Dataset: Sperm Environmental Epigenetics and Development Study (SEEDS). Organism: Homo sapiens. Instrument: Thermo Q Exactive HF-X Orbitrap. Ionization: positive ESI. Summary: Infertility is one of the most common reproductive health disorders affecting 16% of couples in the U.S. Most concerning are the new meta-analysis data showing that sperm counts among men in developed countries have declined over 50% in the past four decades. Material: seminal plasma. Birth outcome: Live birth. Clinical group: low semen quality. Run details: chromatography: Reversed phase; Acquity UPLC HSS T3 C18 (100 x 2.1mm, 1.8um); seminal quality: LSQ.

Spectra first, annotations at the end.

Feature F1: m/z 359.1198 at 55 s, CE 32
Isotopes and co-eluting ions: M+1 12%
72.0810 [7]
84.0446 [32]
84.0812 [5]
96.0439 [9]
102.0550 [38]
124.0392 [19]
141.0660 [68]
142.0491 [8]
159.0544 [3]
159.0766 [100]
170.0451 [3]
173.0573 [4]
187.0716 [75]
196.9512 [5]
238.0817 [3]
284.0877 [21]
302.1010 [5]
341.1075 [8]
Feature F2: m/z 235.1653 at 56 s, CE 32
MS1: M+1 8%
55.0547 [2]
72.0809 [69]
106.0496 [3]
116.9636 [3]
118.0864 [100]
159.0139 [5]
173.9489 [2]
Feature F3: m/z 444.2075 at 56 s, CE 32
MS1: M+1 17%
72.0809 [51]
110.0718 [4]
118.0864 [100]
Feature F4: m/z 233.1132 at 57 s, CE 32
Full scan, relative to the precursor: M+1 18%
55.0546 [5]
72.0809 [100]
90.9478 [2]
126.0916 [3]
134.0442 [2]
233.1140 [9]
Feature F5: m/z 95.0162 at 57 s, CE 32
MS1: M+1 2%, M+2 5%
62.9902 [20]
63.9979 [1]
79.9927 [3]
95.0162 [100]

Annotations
F1 (359.1198): The ion is C13H19N4O8+. (p = 0.94).
Peak assignments: 284.0877 C11H14N3O6+ (C2H5NO2 lost) | 187.0716 C7H11N2O4+ (C6H8N2O4 lost) | 159.0766 C6H11N2O3+ | 142.0491 C6H8NO3+ | 141.0660 C6H9N2O2+ | 124.0392 C6H6NO2+ | 102.0550 C4H8NO2+ | 96.0439 C5H6NO+ | 84.0812 C5H10N+ | 84.0446 C4H6NO+ | 72.0810 C4H10N+
Structure candidates for C13H20N4O9 [M+H-H2O]+, most likely first: 15% NCC(=O)NC(CCC(=O)O)C(=O)NC(CC(=O)O)C(=O)NCC(=O)O (in silico) | 85% something else
F2 (235.1653): The ion is C10H23N2O4+. Likely class: Carboxylic acids and derivatives. (p = 1.00).
Peak assignments: 118.0864 C5H12NO2+ (C5H11NO2 lost) | 72.0809 C4H10N+ (C6H13NO4 lost)
F3 (444.2075): Level 4: C17H34NO12+.
F4 (233.1132): C9H17N2O5+; most likely C9H16N2O5 as [M+H]+. No structure assigned. Likely class: Carboxylic acids and derivatives. (p = 0.99).
Peak assignments: 233.1140 C9H17N2O5+ (precursor) | 72.0809 C4H10N+ (C5H7NO5 lost) | 55.0546 C4H7+ (C5H10N2O5 lost)
Structure candidates for C9H16N2O5 [M+H]+, most likely first: 56% H-val-asp-oh, CC(C)C(N)C(=O)NC(CC(=O)O)C(=O)O | 44% something else
F5 (95.0162): The ion is C2H7O2S+.
Peak assignments: 95.0162 C2H7O2S+ (precursor) | 62.9902 CH3OS+ (CH4O lost)
